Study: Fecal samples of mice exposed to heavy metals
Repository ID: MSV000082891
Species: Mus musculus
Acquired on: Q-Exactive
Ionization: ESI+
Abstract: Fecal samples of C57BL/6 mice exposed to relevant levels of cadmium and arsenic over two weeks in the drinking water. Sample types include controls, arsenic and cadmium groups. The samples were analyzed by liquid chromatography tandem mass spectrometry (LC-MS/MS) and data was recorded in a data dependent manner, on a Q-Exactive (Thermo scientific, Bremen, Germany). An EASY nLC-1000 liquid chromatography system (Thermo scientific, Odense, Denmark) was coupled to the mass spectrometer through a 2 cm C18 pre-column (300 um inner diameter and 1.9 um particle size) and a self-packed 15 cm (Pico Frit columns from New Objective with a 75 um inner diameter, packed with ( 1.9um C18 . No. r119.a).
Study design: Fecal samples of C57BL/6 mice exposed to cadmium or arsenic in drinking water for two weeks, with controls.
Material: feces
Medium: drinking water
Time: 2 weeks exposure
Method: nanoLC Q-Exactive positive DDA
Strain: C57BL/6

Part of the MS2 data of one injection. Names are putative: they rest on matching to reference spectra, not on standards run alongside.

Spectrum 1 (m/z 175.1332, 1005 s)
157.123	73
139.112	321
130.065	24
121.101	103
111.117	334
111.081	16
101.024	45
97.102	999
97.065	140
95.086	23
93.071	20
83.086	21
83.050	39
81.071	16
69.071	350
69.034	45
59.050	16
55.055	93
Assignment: Ion C9H19O3+, likely [M+H]+ of C9H18O3; structure open. Estimated probability 0.99.
Structure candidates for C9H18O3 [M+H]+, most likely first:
- Nonanoic acid, 3-hydroxy-, (S)-, CCCCCCC(O)CC(=O)O, p=6%
- 3-hydroxy-4-methyloctanoic acid, CCCCC(C)C(O)CC(=O)O, p=5%
- not listed, p=89%
Peaks:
- 157.123 C9H17O2+ loss of H2O
- 139.112 C9H15O+ loss of 2 H2O
- 121.101 C9H13+ loss of 3 H2O
- 111.117 C8H15+ loss of CH2O2 + H2O
- 97.102 C7H13+ loss of C2H6O3
- 97.065 C6H9O+ loss of C3H10O2
- 69.071 C5H9+ loss of C4H10O3
- 69.034 C4H5O+ loss of C5H14O2
- 55.055 C4H7+ loss of C5H12O3

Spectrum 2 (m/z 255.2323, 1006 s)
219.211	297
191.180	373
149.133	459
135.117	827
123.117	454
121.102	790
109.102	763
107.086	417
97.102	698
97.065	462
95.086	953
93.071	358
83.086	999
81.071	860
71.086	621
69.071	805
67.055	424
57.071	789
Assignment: Ion formula C16H31O2+; adduct and structure open. Class: Fatty Acyls. Estimated probability 1.00.
Peaks:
- 219.211 C16H27+ loss of 2 H2O
- 191.180 C14H23+ loss of C2H8O2
- 135.117 C10H15+ loss of C6H16O2
- 123.117 C9H15+ loss of C7H16O2
- 121.102 C9H13+ loss of C7H18O2
- 109.102 C8H13+ loss of C8H18O2
- 107.086 C8H11+ loss of C8H20O2
- 97.102 C7H13+ loss of C9H18O2
- 97.065 C6H9O+ loss of C10H22O
- 95.086 C7H11+ loss of C9H20O2
- 93.071 C7H9+ loss of C9H22O2
- 83.086 C6H11+ loss of C10H20O2
- 81.071 C6H9+ loss of C10H22O2
- 71.086 C5H11+ loss of C11H20O2
- 69.071 C5H9+ loss of C11H22O2
- 67.055 C5H7+ loss of C11H24O2
- 57.071 C4H9+ loss of C12H22O2

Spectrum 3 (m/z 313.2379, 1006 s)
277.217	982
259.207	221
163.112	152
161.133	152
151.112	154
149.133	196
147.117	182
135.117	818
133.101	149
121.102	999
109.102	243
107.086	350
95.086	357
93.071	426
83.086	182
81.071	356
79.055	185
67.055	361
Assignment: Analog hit: FA 18:2;O3 | [M+H-H2O]+ | delta +2.0157 | +H2. (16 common, 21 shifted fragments) Ion formula C18H33O4+. Suggests two more hydrogens (a reduced form). The link is tentative.
Peaks:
- 277.217 C18H29O2+ loss of 2 H2O
- 259.207 C18H27O+ loss of 3 H2O
- 163.112 C11H15O+ loss of C7H18O3
- 161.133 C12H17+ loss of C6H16O4
- 151.112 C10H15O+ loss of C8H18O3
- 149.133 C11H17+ loss of C7H16O4
- 147.117 C11H15+ loss of C7H18O4
- 135.117 C10H15+ loss of C8H18O4
- 133.101 C10H13+ loss of C8H20O4
- 121.102 C9H13+ loss of C9H20O4
- 109.102 C8H13+
- 107.086 C8H11+
- 95.086 C7H11+
- 93.071 C7H9+
- 83.086 C6H11+
- 81.071 C6H9+
- 79.055 C6H7+
- 67.055 C5H7+

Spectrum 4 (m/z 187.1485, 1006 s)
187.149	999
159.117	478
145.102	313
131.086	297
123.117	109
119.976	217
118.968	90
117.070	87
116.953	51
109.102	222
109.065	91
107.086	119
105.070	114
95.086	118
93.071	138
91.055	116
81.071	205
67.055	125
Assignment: Ion formula C14H19+; adduct and structure open. Estimated probability 1.00.
Peaks:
- 187.149 precursor
- 159.117 C12H15+ loss of C2H4
- 145.102 C11H13+ loss of C3H6
- 131.086 C10H11+ loss of C4H8
- 123.117 C9H15+ loss of C5H4
- 117.070 C9H9+ loss of C5H10
- 109.102 C8H13+ loss of C6H6
- 107.086 C8H11+ loss of C6H8
- 105.070 C8H9+ loss of C6H10
- 95.086 C7H11+ loss of C7H8
- 93.071 C7H9+ loss of C7H10
- 91.055 C7H7+ loss of C7H12
- 81.071 C6H9+ loss of C8H10
- 67.055 C5H7+ loss of C9H12

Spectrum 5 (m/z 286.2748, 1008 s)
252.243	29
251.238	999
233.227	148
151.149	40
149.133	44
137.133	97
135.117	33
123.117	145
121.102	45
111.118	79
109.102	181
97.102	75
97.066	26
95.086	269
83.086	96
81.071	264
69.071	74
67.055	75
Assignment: Ion C17H36NO2+, likely [M+NH4]+ of C17H32O2; structure open. Estimated probability 0.98.
Structure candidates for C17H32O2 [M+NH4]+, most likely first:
- pentadec-14-enyl acetate, C=CCCCCCCCCCCCCCOC(C)=O, p=6%
- 16-oxoheptadecanal, CC(=O)CCCCCCCCCCCCCCC=O, p=4%
- not listed, p=90%
Peaks:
- 251.238 C17H31O+ loss of H2O + NH3
- 233.227 C17H29+ loss of 2 H2O + NH3
- 151.149 C11H19+ loss of C6H17NO2
- 149.133 C11H17+ loss of C6H19NO2
- 137.133 C10H17+ loss of C7H19NO2
- 123.117 C9H15+ loss of C8H21NO2
- 121.102 C9H13+ loss of C8H23NO2
- 111.118 C8H15+ loss of C9H21NO2
- 109.102 C8H13+ loss of C9H23NO2
- 97.102 C7H13+ loss of C10H23NO2
- 95.086 C7H11+ loss of C10H25NO2
- 83.086 C6H11+
- 81.071 C6H9+
- 69.071 C5H9+
- 67.055 C5H7+

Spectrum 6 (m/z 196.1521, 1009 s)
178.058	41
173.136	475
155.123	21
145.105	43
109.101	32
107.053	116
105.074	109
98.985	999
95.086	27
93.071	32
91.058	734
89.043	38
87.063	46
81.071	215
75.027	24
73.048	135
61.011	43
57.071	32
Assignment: Not annotated.

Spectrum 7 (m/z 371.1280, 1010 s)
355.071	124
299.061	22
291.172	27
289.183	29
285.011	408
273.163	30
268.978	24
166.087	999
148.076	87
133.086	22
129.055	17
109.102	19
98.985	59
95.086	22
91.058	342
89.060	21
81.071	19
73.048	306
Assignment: Unknown.

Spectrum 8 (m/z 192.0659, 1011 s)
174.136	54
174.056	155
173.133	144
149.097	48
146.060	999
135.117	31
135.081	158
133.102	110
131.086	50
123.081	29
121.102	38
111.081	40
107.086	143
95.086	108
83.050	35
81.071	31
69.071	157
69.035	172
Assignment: Ion C10H10NO3+, likely [M+H]+ of C10H9NO3; structure open. Estimated probability 0.90.
Structure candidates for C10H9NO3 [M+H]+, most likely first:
- (2-oxo-2,3-dihydro-1H-indol-3-yl)acetic acid, O=C(O)CC1C(O)=Nc2ccccc21, p=13%
- not listed, p=87%
Peaks:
- 174.056 C10H8NO2+ loss of H2O
- 146.060 C9H8NO+ loss of CH2O2
- 69.035 C4H5O+ loss of C6H5NO2

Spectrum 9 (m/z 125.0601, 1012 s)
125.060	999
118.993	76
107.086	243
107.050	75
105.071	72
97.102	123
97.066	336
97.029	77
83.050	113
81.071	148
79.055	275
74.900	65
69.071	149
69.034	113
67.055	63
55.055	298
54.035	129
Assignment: Ion formula C7H9O2+; adduct and structure open. Estimated probability 1.00.
Peaks:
- 125.060 precursor
- 107.050 C7H7O+ loss of H2O
- 97.066 C6H9O+ loss of CO
- 97.029 C5H5O2+ loss of C2H4
- 83.050 C5H7O+ loss of C2H2O
- 81.071 C6H9+ loss of CO2
- 79.055 C6H7+ loss of CH2O2
- 69.071 C5H9+ loss of C2O2
- 69.034 C4H5O+ loss of C3H4O
- 67.055 C5H7+ loss of C2H2O2
- 55.055 C4H7+ loss of C3H2O2

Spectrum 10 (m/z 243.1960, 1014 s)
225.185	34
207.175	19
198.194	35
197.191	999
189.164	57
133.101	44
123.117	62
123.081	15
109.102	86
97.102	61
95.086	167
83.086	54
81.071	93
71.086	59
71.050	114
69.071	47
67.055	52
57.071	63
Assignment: Ion formula C14H27O3+; adduct and structure open. Another ion of the same compound would help confirm this. Estimated probability 0.98.
Peaks:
- 197.191 C13H25O+ loss of CH2O2
- 189.164 C14H21+ loss of 3 H2O
- 133.101 C10H13+ loss of C4H14O3
- 123.117 C9H15+ loss of C5H12O3
- 109.102 C8H13+ loss of C6H14O3
- 97.102 C7H13+ loss of C7H14O3
- 95.086 C7H11+ loss of C7H16O3
- 83.086 C6H11+ loss of C8H16O3
- 81.071 C6H9+ loss of C8H18O3
- 71.086 C5H11+ loss of C9H16O3
- 71.050 C4H7O+ loss of C10H20O2
- 69.071 C5H9+ loss of C9H18O3
- 67.055 C5H7+ loss of C9H20O3
- 57.071 C4H9+ loss of C10H18O3

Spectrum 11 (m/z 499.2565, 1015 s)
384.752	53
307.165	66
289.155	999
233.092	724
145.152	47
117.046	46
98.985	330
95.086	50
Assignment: No confident match or formula.

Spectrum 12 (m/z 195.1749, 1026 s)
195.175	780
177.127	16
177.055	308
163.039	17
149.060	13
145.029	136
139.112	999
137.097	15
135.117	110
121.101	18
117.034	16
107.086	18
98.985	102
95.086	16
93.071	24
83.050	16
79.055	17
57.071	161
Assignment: Ion formula C13H23O+; adduct and structure open. Estimated probability 0.99.
Peaks:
- 195.175 precursor
- 139.112 C9H15O+ loss of C4H8
- 135.117 C10H15+ loss of C3H8O
- 57.071 C4H9+ loss of C9H14O

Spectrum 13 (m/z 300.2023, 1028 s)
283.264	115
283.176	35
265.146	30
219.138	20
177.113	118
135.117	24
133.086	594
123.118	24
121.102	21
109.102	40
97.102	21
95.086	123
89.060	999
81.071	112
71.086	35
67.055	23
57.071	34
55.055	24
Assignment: C12H26O7, seen as [M+NH4]+; assigned to Hexaethylene glycol, OCCOCCOCCOCCOCCOCCO. Class: Organooxygen compounds. Estimated probability 0.90.
Structure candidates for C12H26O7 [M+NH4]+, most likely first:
- Hexaethylene glycol, OCCOCCOCCOCCOCCOCCO, p=90%
- not listed, p=10%
Peaks:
- 133.086 C6H13O3+ from *CCOCCOCCO
- 95.086 C7H11+
- 89.060 C4H9O2+ from *CCOCCO
- 81.071 C6H9+

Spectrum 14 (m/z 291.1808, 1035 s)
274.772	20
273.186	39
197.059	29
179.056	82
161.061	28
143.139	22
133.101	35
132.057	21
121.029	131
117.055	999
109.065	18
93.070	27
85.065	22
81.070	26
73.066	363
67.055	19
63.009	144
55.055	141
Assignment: Ion C14H27O6+, likely [M+H]+ of C14H26O6; structure open. Estimated probability 0.95.
Structure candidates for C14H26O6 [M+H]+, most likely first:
- CC(OC(=O)OC(C)(C)C)C(C)OC(=O)OC(C)(C)C, p=8%
- CC(C)COC(=O)OC(C)C(C)OC(=O)OCC(C)C, p=4%
- butan-2-yl 3-butan-2-yloxycarbonyloxybutan-2-yl carbonate, CCC(C)OC(=O)OC(C)C(C)OC(=O)OC(C)CC, p=4%
- not listed, p=84%
Peaks:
- 179.056 C6H11O6+ loss of C8H16
- 121.029 C7H5O2+ loss of C7H22O4
- 117.055 C5H9O3+ loss of C9H18O3
- 73.066 C4H9O+
- 63.009 CH3O3+
- 55.055 C4H7+

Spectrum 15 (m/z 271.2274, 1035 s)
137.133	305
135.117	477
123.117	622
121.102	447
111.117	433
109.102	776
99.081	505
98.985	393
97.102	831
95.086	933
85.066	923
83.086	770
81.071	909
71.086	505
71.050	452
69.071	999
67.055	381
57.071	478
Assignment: Ion formula C16H31O3+; adduct and structure open. Class: Fatty Acyls. Estimated probability 1.00.
Peaks:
- 137.133 C10H17+ loss of C6H14O3
- 135.117 C10H15+ loss of C6H16O3
- 123.117 C9H15+ loss of C7H16O3
- 121.102 C9H13+ loss of C7H18O3
- 111.117 C8H15+ loss of C8H16O3
- 109.102 C8H13+ loss of C8H18O3
- 99.081 C6H11O+ loss of C10H20O2
- 97.102 C7H13+ loss of C9H18O3
- 95.086 C7H11+ loss of C9H20O3
- 85.066 C5H9O+ loss of C11H22O2
- 83.086 C6H11+ loss of C10H20O3
- 81.071 C6H9+ loss of C10H22O3
- 71.086 C5H11+
- 71.050 C4H7O+
- 69.071 C5H9+
- 67.055 C5H7+
- 57.071 C4H9+

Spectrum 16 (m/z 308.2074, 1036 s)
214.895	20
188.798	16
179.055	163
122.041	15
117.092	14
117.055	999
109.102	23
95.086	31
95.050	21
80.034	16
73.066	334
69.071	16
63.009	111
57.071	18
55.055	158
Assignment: Ion formula C14H30NO6+; adduct and structure open. Estimated probability 0.99.
Peaks:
- 179.055 C6H11O6+ loss of C8H19N
- 117.055 C5H9O3+ loss of C9H21NO3
- 73.066 C4H9O+
- 63.009 CH3O3+
- 55.055 C4H7+

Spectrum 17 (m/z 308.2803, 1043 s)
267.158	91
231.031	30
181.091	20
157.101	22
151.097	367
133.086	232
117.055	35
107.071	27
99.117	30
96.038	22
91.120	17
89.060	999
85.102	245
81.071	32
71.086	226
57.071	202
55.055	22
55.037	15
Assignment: Ion C16H38NO4+, likely [M+NH4]+ of C16H34O4; structure open. Class: Organooxygen compounds. Estimated probability 0.95.
Structure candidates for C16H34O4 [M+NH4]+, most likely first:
- 2-[2-(2-decoxyethoxy)ethoxy]ethanol, CCCCCCCCCCOCCOCCOCCO, p=49%
- 2-[2-[2-(8-methylnonoxy)ethoxy]ethoxy]ethanol, CC(C)CCCCCCCOCCOCCOCCO, p=14%
- 2-[2-[2-(3-methylnonoxy)ethoxy]ethoxy]ethanol, CCCCCCC(C)CCOCCOCCOCCO, p=6%
- 2-[2-[2-(7-methylnonoxy)ethoxy]ethoxy]ethanol, CCC(C)CCCCCCOCCOCCOCCO, p=4%
- not listed, p=27%
Peaks:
- 151.097 C6H15O4+ loss of C10H23N
- 85.102 C6H13+
- 71.086 C5H11+
- 57.071 C4H9+

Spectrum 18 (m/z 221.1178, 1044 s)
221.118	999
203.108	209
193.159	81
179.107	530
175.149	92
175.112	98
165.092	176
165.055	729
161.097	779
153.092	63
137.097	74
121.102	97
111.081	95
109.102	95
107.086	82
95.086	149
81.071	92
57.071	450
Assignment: Ion formula C13H17O3+; adduct and structure open. Estimated probability 1.00.
Peaks:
- 221.118 precursor
- 203.108 C13H15O2+ loss of H2O
- 179.107 C11H15O2+ loss of C2H2O
- 175.112 C12H15O+ loss of CH2O2
- 165.092 C10H13O2+ loss of C3H4O
- 165.055 C9H9O3+ loss of C4H8
- 161.097 C11H13O+ loss of C2H4O2
- 153.092 C9H13O2+ loss of C4H4O
- 137.097 C9H13O+ loss of C4H4O2
- 121.102 C9H13+ loss of C4H4O3
- 111.081 C7H11O+ loss of C6H6O2
- 109.102 C8H13+ loss of C5H4O3
- 107.086 C8H11+ loss of C5H6O3
- 95.086 C7H11+ loss of C6H6O3
- 81.071 C6H9+ loss of C7H8O3
- 57.071 C4H9+ loss of C9H8O3

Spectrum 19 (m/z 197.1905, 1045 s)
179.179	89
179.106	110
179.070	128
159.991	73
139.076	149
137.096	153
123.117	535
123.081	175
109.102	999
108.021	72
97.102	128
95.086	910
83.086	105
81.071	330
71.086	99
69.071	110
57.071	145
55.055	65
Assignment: Ion formula C13H25O+; adduct and structure open. Estimated probability 0.92.
Peaks:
- 179.179 C13H23+ loss of H2O
- 123.117 C9H15+ loss of C4H10O
- 109.102 C8H13+ loss of C5H12O
- 97.102 C7H13+ loss of C6H12O
- 95.086 C7H11+ loss of C6H14O
- 83.086 C6H11+ loss of C7H14O
- 81.071 C6H9+ loss of C7H16O
- 71.086 C5H11+ loss of C8H14O
- 69.071 C5H9+ loss of C8H16O
- 57.071 C4H9+ loss of C9H16O
- 55.055 C4H7+ loss of C9H18O

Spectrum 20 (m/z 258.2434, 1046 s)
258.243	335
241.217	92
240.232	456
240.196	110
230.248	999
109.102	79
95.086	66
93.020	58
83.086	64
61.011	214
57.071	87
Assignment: Ion formula C15H32NO2+; adduct and structure open. Estimated probability 1.00.
Peaks:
- 258.243 precursor
- 241.217 C15H29O2+ loss of NH3
- 240.232 C15H30NO+ loss of H2O
- 230.248 C14H32NO+ loss of CO
- 109.102 C8H13+ loss of C7H19NO2
- 95.086 C7H11+ loss of C8H21NO2
- 83.086 C6H11+ loss of C9H21NO2
- 57.071 C4H9+

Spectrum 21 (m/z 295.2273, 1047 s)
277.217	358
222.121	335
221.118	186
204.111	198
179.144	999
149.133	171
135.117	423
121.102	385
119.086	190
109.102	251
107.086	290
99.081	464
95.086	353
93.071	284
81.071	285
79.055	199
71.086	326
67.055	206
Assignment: FA 18:3;O, C18H30O3, [M+H]+ (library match). Only the carbons, unsaturation and extra oxygens of the chain are known. Class: fatty acid.
Peaks:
- 277.217 C18H29O2+ loss of H2O
- 179.144 C12H19O+ loss of C6H12O2
- 149.133 C11H17+ loss of C7H14O3
- 135.117 C10H15+ loss of C8H16O3
- 121.102 C9H13+ loss of C9H18O3
- 119.086 C9H11+ loss of C9H20O3
- 109.102 C8H13+ loss of C10H18O3
- 107.086 C8H11+ loss of C10H20O3
- 99.081 C6H11O+ loss of C12H20O2
- 95.086 C7H11+
- 93.071 C7H9+
- 81.071 C6H9+
- 79.055 C6H7+
- 71.086 C5H11+
- 67.055 C5H7+

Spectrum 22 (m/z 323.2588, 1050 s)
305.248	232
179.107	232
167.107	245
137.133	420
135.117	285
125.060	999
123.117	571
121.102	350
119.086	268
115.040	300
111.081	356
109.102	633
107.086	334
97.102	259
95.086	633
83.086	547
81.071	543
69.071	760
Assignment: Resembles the [M+H-H2O]+ spectrum of FA 18:1 (m/z 265.2526); the precursor differs by +C2H2O2. (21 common, 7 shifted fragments) Ion formula C20H35O3+. The link is tentative.
Peaks:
- 305.248 C20H33O2+ loss of H2O
- 179.107 C11H15O2+ loss of C9H20O
- 167.107 C10H15O2+ loss of C10H20O
- 137.133 C10H17+ loss of C10H18O3
- 135.117 C10H15+ loss of C10H20O3
- 125.060 C7H9O2+ loss of C13H26O
- 123.117 C9H15+
- 121.102 C9H13+
- 115.040 C5H7O3+
- 111.081 C7H11O+
- 109.102 C8H13+
- 107.086 C8H11+
- 97.102 C7H13+
- 95.086 C7H11+
- 83.086 C6H11+
- 81.071 C6H9+
- 69.071 C5H9+

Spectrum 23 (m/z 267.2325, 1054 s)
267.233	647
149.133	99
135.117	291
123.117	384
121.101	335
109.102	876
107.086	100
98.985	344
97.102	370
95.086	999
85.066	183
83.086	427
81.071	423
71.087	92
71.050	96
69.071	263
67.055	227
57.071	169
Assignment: Ion formula C17H31O2+; adduct and structure open. Estimated probability 0.98.
Peaks:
- 267.233 precursor
- 149.133 C11H17+ loss of C6H14O2
- 135.117 C10H15+ loss of C7H16O2
- 123.117 C9H15+ loss of C8H16O2
- 121.101 C9H13+ loss of C8H18O2
- 109.102 C8H13+ loss of C9H18O2
- 107.086 C8H11+ loss of C9H20O2
- 97.102 C7H13+ loss of C10H18O2
- 95.086 C7H11+ loss of C10H20O2
- 85.066 C5H9O+ loss of C12H22O
- 83.086 C6H11+ loss of C11H20O2
- 81.071 C6H9+ loss of C11H22O2
- 71.087 C5H11+ loss of C12H20O2
- 71.050 C4H7O+ loss of C13H24O
- 69.071 C5H9+ loss of C12H22O2
- 67.055 C5H7+
- 57.071 C4H9+

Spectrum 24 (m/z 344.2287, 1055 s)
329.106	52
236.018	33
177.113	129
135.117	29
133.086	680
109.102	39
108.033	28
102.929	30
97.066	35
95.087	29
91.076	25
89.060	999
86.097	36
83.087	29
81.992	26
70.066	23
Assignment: C14H30O8, seen as [M+NH4]+; assigned to heptaethylene glycol, OCCOCCOCCOCCOCCOCCOCCO. Class: Organooxygen compounds. Estimated probability 0.92.
Structure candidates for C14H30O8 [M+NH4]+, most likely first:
- heptaethylene glycol, OCCOCCOCCOCCOCCOCCOCCO, p=92%
- not listed, p=8%
Peaks:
- 177.113 C8H17O4+ from *CCOCCOCCOCCO
- 133.086 C6H13O3+ from *CCOCCOCCO
- 89.060 C4H9O2+ from *CCOCCO

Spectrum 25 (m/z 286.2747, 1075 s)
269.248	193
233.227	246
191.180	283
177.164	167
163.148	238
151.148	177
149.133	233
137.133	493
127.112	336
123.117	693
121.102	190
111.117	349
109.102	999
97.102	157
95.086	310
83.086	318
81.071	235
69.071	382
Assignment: Ion C17H36NO2+, likely [M+NH4]+ of C17H32O2; structure open. Estimated probability 0.97.
Peaks:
- 269.248 C17H33O2+ loss of NH3
- 233.227 C17H29+ loss of 2 H2O + NH3
- 191.180 C14H23+ loss of C3H13NO2
- 151.148 C11H19+ loss of C6H17NO2
- 149.133 C11H17+ loss of C6H19NO2
- 137.133 C10H17+ loss of C7H19NO2
- 127.112 C8H15O+ loss of C9H21NO
- 123.117 C9H15+ loss of C8H21NO2
- 121.102 C9H13+ loss of C8H23NO2
- 111.117 C8H15+ loss of C9H21NO2
- 109.102 C8H13+ loss of C9H23NO2
- 97.102 C7H13+ loss of C10H23NO2
- 95.086 C7H11+ loss of C10H25NO2
- 83.086 C6H11+
- 81.071 C6H9+
- 69.071 C5H9+

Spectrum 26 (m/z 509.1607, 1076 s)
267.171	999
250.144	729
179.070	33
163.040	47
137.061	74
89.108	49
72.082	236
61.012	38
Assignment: Not annotated.

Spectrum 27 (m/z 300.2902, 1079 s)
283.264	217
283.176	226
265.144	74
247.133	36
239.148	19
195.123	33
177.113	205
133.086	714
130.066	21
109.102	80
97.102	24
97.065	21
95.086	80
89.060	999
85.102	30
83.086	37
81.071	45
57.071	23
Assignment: Ion formula C18H38NO2+; adduct and structure open. Estimated probability 1.00.
Peaks:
- 283.264 C18H35O2+ loss of NH3
- 109.102 C8H13+ loss of C10H25NO2
- 95.086 C7H11+
- 81.071 C6H9+

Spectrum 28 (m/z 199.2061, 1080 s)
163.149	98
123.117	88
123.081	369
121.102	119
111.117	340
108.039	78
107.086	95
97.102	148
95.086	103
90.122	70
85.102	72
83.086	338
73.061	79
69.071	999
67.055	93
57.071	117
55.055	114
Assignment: Ion C13H27O+, likely [M+H]+ of C13H26O; structure open. Estimated probability 0.92.
Peaks:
- 111.117 C8H15+ loss of C5H12O
- 97.102 C7H13+ loss of C6H14O
- 95.086 C7H11+ loss of C6H16O
- 85.102 C6H13+ loss of C7H14O
- 83.086 C6H11+ loss of C7H16O
- 69.071 C5H9+ loss of C8H18O
- 67.055 C5H7+ loss of C8H20O
- 57.071 C4H9+ loss of C9H18O
- 55.055 C4H7+ loss of C9H20O

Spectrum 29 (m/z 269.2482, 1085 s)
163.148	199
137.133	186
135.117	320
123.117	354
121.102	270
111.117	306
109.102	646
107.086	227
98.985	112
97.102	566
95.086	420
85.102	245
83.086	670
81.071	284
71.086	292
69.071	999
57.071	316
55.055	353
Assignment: Level 3: related to FA 16:1, with +CH2 (+14.0157 Da). 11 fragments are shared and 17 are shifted. Ion C17H33O2+, neutral C17H32O2. Most simply one more CH2 (methylated form or homolog), position undetermined.
Peaks:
- 137.133 C10H17+ loss of C7H16O2
- 135.117 C10H15+ loss of C7H18O2
- 123.117 C9H15+ loss of C8H18O2
- 121.102 C9H13+ loss of C8H20O2
- 111.117 C8H15+ loss of C9H18O2
- 109.102 C8H13+ loss of C9H20O2
- 107.086 C8H11+ loss of C9H22O2
- 97.102 C7H13+ loss of C10H20O2
- 95.086 C7H11+ loss of C10H22O2
- 85.102 C6H13+ loss of C11H20O2
- 83.086 C6H11+ loss of C11H22O2
- 81.071 C6H9+ loss of C11H24O2
- 71.086 C5H11+ loss of C12H22O2
- 69.071 C5H9+
- 57.071 C4H9+
- 55.055 C4H7+
